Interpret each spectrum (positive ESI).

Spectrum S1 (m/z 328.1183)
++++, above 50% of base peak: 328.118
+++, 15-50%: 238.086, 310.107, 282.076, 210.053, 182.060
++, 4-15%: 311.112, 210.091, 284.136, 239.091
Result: Ion C18H18NO5+, likely [M+H]+ of C18H17NO5; structure open. Eluted at 2.7 min.
Peak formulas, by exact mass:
- 328.118 = C18H18NO5+ precursor
- 310.107 = C18H16NO4+ (H2O lost)
- 282.076 = C16H12NO4+ (C2H6O lost)
- 238.086 = C15H12NO2+ (C3H6O3 lost)
- 210.091 = C14H12NO+
- 210.053 = C10H10O5+•
- 182.060 = C12H8NO+

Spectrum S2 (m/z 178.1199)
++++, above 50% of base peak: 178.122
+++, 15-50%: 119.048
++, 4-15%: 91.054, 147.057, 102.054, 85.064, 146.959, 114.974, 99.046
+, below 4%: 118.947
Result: Composition C11H16NO+; not identified further. Eluted at 2.9 min.
Peak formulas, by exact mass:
- 178.122 = C11H16NO+ precursor
- 119.048 = C8H7O+ (C3H9N lost)
- 91.054 = C7H7+ (C4H9NO lost)
- 85.064 = C5H9O+ (C6H7N lost)

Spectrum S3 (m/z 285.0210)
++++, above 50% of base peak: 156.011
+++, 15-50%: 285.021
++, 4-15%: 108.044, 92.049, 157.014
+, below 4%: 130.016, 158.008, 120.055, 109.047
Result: [M+H]+ of C10H9ClN4O2S: Sulfachloropyridazine, Nc1ccc(S(=O)(=O)Nc2ccc(Cl)nn2)cc1. Eluted at 3.0 min.
Peak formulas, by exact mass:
- 285.021 = C10H10ClN4O2S+ precursor
- 156.011 = C6H6NO2S+
- 108.044 = C6H6NO+
- 92.049 = C6H6N+
Candidates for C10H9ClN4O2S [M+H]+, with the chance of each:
- Sulfachloropyridazine, Nc1ccc(S(=O)(=O)Nc2ccc(Cl)nn2)cc1 (0.91)
- Sulfaclozine, Nc1ccc(S(=O)(=O)Nc2cncc(Cl)n2)cc1 (0.04)
- none of these (0.05)

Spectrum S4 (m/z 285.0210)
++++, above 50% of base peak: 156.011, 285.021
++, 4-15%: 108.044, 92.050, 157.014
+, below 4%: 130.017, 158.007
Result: [M+H]+ of C10H9ClN4O2S: Sulfachloropyridazine, Nc1ccc(S(=O)(=O)Nc2ccc(Cl)nn2)cc1. Eluted at 3.0 min.
Peak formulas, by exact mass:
- 285.021 = C10H10ClN4O2S+ precursor
- 156.011 = C6H6NO2S+
- 108.044 = C6H6NO+
- 92.050 = C6H6N+
Candidates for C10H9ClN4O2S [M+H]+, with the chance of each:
- Sulfachloropyridazine, Nc1ccc(S(=O)(=O)Nc2ccc(Cl)nn2)cc1 (0.91)
- Sulfaclozine, Nc1ccc(S(=O)(=O)Nc2cncc(Cl)n2)cc1 (0.04)
- none of these (0.05)

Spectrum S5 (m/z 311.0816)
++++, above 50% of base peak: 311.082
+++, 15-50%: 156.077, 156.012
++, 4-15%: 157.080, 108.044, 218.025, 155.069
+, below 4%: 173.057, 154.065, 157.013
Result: Composition C12H15N4O4S+; not identified further. Eluted at 3.6 min.
Peak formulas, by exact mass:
- 311.082 = C12H15N4O4S+ precursor
- 155.069 = C8H11O3+
- 108.044 = C6H6NO+

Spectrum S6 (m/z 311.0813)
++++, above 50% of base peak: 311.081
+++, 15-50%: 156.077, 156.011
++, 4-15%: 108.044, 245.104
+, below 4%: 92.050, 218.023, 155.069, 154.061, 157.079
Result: Putatively Sulfadimethoxine (C12H14N4O4S, [M+H]+): O(C)c1nc(NS(=O)(=O)c2ccc(N)cc2)cc(OC)n1 Alternative with the same formula: Sulfadoxine (COc1ncnc(NS(=O)(=O)c2ccc(N)cc2)c1OC). Eluted at 3.6 min.
Peak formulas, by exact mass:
- 311.081 = C12H15N4O4S+ precursor
- 245.104 = C12H13N4O2+ (H2O2S lost)
- 218.023 = C6H8N3O4S+ (C6H7N lost)
- 156.077 = C6H10N3O2+
- 156.011 = C6H6NO2S+
- 155.069 = C8H11O3+
- 154.061 = C6H8N3O2+
- 108.044 = C6H6NO+
- 92.050 = C6H6N+

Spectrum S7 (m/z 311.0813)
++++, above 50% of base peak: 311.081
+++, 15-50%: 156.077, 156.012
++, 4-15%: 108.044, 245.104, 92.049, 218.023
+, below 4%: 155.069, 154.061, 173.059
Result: [M+H]+ of Sulfadimethoxine (C12H14N4O4S); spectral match. n1c(NS(=O)(=O)c2ccc(N)cc2)cc(OC)nc1OC The spectrum does not separate it from Sulfadoxine (COc1ncnc(NS(=O)(=O)c2ccc(N)cc2)c1OC). Eluted at 3.6 min.
Peak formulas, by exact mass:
- 311.081 = C12H15N4O4S+ precursor
- 245.104 = C12H13N4O2+ (H2O2S lost)
- 218.023 = C6H8N3O4S+ (C6H7N lost)
- 156.077 = C6H10N3O2+
- 156.012 = C6H6NO2S+
- 155.069 = C8H11O3+
- 154.061 = C6H8N3O2+
- 108.044 = C6H6NO+
- 92.049 = C6H6N+

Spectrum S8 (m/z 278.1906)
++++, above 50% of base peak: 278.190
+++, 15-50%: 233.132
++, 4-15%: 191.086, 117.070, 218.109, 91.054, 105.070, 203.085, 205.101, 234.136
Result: Composition C20H24N+; not identified further. Eluted at 4.3 min.
Peak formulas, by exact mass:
- 278.190 = C20H24N+ precursor
- 233.132 = C18H17+ (C2H7N lost)
- 218.109 = C17H14+•
- 205.101 = C16H13+ (C4H11N lost)
- 191.086 = C15H11+ (C5H13N lost)
- 117.070 = C9H9+
- 105.070 = C8H9+
- 91.054 = C7H7+

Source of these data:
Species named by the depositors: Homo sapiens
MS platform: maXis
Preparation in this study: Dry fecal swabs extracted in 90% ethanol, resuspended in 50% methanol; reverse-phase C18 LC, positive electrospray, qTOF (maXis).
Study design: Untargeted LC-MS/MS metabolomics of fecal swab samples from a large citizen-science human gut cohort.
Project: AmericanGut3K dataset
Repository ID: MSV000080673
